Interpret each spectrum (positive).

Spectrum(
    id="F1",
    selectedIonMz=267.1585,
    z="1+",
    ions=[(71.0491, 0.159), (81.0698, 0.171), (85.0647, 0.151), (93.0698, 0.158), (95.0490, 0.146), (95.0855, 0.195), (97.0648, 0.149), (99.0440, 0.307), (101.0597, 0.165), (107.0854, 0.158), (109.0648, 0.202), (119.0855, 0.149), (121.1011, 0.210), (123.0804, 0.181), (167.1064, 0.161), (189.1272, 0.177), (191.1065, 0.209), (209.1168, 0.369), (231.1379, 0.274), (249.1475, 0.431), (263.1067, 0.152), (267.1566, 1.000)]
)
Not annotated. Observed at 3.9 min.

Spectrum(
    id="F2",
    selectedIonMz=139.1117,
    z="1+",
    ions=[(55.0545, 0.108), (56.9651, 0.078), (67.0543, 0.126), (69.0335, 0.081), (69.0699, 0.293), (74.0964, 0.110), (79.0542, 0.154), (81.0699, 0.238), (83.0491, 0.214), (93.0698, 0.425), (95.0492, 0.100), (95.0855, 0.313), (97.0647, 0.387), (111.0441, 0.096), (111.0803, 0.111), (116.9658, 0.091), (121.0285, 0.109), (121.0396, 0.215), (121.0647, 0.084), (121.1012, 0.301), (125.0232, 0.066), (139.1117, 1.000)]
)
Main product ions: 97.0647 C6H9O+, 93.0698 C7H9+. The ion is C9H15O+. Possibly formed in the source. Observed at 3.9 min.

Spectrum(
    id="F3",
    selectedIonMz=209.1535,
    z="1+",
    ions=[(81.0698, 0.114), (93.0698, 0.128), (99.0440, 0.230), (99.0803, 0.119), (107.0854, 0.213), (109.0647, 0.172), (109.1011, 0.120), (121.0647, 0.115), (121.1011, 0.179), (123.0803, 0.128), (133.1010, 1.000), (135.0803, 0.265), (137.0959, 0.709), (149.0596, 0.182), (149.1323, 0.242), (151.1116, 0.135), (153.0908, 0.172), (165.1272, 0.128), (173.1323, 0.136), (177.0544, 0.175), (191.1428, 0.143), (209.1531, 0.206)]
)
Main product ions: 149.1323 C11H17+, 137.0959 C9H13O+, 135.0803 C9H11O+, 133.1010 C10H13+. The ion is C13H21O2+. Observed at 4.0 min.

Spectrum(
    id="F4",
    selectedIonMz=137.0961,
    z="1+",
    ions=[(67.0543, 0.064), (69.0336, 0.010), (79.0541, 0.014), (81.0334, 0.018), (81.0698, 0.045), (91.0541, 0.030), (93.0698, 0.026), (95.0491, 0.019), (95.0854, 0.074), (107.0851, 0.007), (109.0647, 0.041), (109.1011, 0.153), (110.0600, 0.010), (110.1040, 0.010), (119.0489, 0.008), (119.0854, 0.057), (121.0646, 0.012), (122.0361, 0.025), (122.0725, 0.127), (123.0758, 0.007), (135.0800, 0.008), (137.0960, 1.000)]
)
Fragment formulas: 119.0854 C9H11+, 109.1011 C8H13+, 95.0854 C7H11+, 67.0543 C5H7+. The ion is C9H13O+. Observed at 4.0 min.

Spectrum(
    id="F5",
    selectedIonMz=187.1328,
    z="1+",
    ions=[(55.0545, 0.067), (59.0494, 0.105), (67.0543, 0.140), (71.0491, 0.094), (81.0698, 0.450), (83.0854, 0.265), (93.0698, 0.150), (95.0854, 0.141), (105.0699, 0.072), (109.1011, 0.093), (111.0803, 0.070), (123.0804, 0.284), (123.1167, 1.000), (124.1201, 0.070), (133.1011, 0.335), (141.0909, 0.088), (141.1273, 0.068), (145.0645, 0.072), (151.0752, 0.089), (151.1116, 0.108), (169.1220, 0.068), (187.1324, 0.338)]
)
Assigned ions: 133.1011 C10H13+, 123.1167 C9H15+, 81.0698 C6H9+. C10H19O3+; most likely C10H18O3 as [M+H]+. No structure assigned. Observed at 4.0 min.

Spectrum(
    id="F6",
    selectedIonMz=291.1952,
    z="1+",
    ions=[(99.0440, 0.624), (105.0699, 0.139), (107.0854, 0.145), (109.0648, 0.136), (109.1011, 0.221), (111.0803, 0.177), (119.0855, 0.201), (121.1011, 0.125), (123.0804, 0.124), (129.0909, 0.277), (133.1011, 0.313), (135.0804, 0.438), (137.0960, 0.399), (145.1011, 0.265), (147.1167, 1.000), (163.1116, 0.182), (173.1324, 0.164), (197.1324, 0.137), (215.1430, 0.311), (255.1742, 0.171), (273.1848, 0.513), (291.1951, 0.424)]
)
Fragments: 273.1848 C18H25O2+, 147.1167 C11H15+, 137.0960 C9H13O+, 135.0804 C9H11O+, 133.1011 C10H13+, 99.0440 C5H7O2+. The ion is C18H27O3+. Observed at 4.0 min.

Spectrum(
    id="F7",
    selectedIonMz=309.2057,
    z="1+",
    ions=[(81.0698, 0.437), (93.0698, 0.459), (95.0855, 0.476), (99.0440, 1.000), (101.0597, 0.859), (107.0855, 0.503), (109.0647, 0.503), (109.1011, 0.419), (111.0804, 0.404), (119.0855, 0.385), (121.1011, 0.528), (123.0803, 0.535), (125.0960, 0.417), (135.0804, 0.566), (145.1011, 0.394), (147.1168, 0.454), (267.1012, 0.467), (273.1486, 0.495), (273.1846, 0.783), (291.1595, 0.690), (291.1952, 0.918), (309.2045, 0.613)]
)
Fragments: 291.1952 C18H27O3+, 273.1846 C18H25O2+, 135.0804 C9H11O+, 123.0803 C8H11O+, 101.0597 C5H9O2+, 99.0440 C5H7O2+. The ion is C18H29O4+. Observed at 4.0 min.

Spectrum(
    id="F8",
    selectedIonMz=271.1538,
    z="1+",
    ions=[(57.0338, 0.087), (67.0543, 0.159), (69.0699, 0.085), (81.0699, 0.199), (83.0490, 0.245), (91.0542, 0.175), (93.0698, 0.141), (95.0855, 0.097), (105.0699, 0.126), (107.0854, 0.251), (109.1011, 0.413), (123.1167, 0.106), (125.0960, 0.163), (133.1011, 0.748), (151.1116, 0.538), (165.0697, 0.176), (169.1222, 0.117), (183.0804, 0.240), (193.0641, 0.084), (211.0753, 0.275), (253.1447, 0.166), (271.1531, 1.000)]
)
Fragments: 151.1116 C10H15O+, 133.1011 C10H13+, 109.1011 C8H13+, 107.0854 C8H11+. The ion is C14H23O5+. Observed at 4.0 min.

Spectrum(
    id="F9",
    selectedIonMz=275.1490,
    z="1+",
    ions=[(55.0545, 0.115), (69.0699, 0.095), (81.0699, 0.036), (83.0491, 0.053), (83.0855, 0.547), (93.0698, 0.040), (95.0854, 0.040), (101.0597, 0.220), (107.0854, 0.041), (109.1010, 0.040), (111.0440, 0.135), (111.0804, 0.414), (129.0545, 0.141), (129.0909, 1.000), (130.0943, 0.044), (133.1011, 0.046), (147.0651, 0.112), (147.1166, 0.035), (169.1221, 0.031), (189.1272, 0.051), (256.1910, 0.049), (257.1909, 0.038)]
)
Main product ions: 129.0909 C7H13O2+, 129.0545 C6H9O3+, 111.0804 C7H11O+, 111.0440 C6H7O2+, 101.0597 C5H9O2+, 83.0855 C6H11+. C13H23O6+; most likely C13H22O6 as [M+H]+. No structure assigned. Observed at 4.0 min.

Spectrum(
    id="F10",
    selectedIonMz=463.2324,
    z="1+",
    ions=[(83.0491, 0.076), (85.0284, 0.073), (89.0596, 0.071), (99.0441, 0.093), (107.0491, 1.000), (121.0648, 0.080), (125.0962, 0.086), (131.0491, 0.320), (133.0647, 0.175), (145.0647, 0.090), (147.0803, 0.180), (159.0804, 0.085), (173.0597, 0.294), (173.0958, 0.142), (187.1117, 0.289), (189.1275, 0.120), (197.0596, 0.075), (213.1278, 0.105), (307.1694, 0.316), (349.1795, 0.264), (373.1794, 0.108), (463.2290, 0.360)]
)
Level 3: C25H34O8 | [M+H]+ | 2-[1,7-bis(4-hydroxyphenyl)heptan-3-yloxy]-6-(hydroxymethyl)oxane-3,4,5-triol or isomer | OCC1OC(OC(CCCCc2ccc(O)cc2)CCc2ccc(O)cc2)C(O)C(O)C1O. Compound class: Phenylpropanoids and polyketides / Diarylheptanoids. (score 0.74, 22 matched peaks). Observed at 4.0 min.

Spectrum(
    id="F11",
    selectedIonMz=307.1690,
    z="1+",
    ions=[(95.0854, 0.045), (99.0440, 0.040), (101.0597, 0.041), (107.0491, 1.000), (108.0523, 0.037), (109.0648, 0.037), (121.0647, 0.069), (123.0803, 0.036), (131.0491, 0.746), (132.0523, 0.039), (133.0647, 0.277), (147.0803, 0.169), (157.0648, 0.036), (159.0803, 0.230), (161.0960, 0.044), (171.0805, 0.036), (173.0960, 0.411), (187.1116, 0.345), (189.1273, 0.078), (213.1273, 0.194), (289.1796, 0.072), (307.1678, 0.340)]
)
Main product ions: 187.1116 C13H15O+, 173.0960 C12H13O+, 131.0491 C9H7O+, 107.0491 C7H7O+. The ion is C21H23O2+. Observed at 4.1 min.

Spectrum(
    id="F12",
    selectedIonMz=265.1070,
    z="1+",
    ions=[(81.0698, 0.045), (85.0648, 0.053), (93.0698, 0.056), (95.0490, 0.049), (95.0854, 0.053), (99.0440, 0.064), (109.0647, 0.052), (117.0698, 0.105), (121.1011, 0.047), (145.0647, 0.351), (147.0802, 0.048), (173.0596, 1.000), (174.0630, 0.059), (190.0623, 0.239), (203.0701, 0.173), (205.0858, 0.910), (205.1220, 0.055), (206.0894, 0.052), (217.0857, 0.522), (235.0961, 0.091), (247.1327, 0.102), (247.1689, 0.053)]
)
Assigned ions: 205.0858 C12H13O3+, 173.0596 C11H9O2+. The ion is C14H17O5+. Observed at 4.1 min.

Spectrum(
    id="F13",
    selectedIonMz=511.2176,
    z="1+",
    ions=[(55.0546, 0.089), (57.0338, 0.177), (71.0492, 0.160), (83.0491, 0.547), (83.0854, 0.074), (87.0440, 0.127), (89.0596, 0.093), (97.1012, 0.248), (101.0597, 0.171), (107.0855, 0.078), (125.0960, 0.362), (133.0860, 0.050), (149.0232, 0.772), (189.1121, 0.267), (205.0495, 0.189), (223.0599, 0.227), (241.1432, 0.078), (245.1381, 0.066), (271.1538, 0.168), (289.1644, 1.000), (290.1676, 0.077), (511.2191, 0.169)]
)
Fragments: 289.1644 C14H25O6+, 189.1121 C9H17O4+, 149.0232 C8H5O3+, 125.0960 C8H13O+, 97.1012 C7H13+, 83.0491 C5H7O+. The ion is best explained as C25H35O11+. Observed at 4.1 min.

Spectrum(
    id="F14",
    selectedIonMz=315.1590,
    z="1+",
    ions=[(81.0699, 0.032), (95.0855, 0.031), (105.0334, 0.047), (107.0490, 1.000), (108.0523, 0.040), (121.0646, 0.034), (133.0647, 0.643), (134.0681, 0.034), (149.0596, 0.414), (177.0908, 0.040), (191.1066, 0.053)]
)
Marker ions: 107.0490 hydroxybenzyl. C19H22O4, [M+H]+: Platyphyllonol or an isomer (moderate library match). O=C(CCc1ccc(O)cc1)CC(O)CCc1ccc(O)cc1. Compound class: Phenylpropanoids and polyketides > Diarylheptanoids. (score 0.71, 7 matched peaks). Observed at 4.1 min.

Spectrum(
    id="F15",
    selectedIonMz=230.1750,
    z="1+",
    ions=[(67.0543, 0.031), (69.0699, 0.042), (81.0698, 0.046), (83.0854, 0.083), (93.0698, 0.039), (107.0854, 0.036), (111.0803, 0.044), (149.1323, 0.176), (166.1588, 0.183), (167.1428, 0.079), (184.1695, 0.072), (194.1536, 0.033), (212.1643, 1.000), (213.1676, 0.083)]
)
Assigned ions: 212.1643 C12H22NO2+, 166.1588 C11H20N+. C12H24NO3+; most likely C12H23NO3 as [M+H]+. No structure assigned. Class: Fatty Acyls. Observed at 4.2 min.
Possible structures for C12H23NO3 [M+H]+ (probability): 12-amino-12-oxododecanoic acid, NC(=O)CCCCCCCCCCC(=O)O (in silico): 0.21; not listed: 0.79

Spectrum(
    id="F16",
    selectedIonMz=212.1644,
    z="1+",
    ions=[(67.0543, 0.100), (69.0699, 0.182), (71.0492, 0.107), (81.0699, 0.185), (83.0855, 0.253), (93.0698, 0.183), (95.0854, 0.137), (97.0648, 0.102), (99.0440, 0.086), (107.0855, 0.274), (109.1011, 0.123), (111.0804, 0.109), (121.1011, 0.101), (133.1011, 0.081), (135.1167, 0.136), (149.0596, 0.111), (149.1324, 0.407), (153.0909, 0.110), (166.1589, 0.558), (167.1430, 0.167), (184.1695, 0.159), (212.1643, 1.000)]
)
Peaks explained: 166.1589 C11H20N+, 149.1324 C11H17+, 107.0855 C8H11+, 83.0855 C6H11+. The ion is C12H22NO2+. Observed at 4.2 min.

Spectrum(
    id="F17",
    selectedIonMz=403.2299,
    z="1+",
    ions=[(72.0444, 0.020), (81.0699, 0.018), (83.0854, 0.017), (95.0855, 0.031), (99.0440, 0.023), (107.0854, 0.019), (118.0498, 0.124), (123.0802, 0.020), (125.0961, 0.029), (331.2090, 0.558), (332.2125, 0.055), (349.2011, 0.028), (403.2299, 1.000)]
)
Main product ions: 331.2090 C15H32NaO6+, 95.0855 C7H11+. C18H36NaO8+; most likely C18H36O8 as [M+Na]+. No structure assigned. Observed at 4.2 min.
Possible structures for C18H36O8 [M+Na]+ (probability): CCC(C)COCCOCCOCCOCCOCCOCCC(=O)O: 0.30; CCCCCOCCOCCOCCOCCOCCOCCC(=O)O: 0.30; not listed: 0.40

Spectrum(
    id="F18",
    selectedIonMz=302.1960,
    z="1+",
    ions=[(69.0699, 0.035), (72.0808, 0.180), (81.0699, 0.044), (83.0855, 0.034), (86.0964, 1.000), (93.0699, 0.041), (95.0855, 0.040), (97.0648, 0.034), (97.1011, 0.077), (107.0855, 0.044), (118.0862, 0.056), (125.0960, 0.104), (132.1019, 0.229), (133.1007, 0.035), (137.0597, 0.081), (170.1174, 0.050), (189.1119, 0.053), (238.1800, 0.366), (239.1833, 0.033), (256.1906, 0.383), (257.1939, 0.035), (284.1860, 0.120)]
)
Assigned ions: 256.1906 C14H26NO3+, 86.0964 C5H12N+. C15H28NO5+; most likely C15H27NO5 as [M+H]+. No structure assigned. Class: Carboxylic acids and derivatives. Observed at 4.2 min.
Possible structures for C15H27NO5 [M+H]+ (probability): 9-[[(1S)-1-carboxy-3-methylbutyl]amino]-9-oxononanoic acid, CC(C)CC(NC(=O)CCCCCCCC(=O)O)C(=O)O (in silico): 0.12; CCC(C)C(NC(=O)CCCCCCCC(=O)O)C(=O)O (in silico): 0.03; not listed: 0.85

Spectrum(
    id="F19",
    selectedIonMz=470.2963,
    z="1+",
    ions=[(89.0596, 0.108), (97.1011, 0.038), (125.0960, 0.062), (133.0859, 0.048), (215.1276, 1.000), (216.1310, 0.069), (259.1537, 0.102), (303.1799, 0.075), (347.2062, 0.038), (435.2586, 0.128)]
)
Assigned ions: 435.2586 C21H39O9+, 215.1276 C11H19O4+, 125.0960 C8H13O+, 89.0596 C4H9O2+. C21H44NO10+; most likely C21H40O10 as [M+NH4]+. No structure assigned. Observed at 4.2 min.
Possible structures for C21H40O10 [M+NH4]+ (probability): O=C(O)CCCCCCCC(=O)OCCOCCOCCOCCOCCOCCO (in silico): 0.21; not listed: 0.79

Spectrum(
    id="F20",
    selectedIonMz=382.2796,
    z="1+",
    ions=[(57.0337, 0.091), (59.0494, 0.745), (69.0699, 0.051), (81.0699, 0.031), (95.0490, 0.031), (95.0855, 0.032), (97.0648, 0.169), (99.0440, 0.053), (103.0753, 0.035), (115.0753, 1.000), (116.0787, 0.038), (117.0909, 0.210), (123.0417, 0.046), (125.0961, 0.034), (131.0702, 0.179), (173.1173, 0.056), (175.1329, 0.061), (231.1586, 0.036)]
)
Assigned ions: 115.0753 C6H11O2+, 59.0494 C3H7O+. C18H40NO7+; most likely C18H36O7 as [M+NH4]+. No structure assigned. Class: Organooxygen compounds. Observed at 4.2 min.

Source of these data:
Source given for the study: built environment
Acquired on: Q Exactive
Preparation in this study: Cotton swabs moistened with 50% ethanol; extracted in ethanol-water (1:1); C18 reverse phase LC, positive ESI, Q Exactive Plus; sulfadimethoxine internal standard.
Method: C18 positive ESI Q Exactive Plus
Setting: teaching building
Surface location: stair_handrail
Material: metal surface swab
Extract: 50% ethanol
Project: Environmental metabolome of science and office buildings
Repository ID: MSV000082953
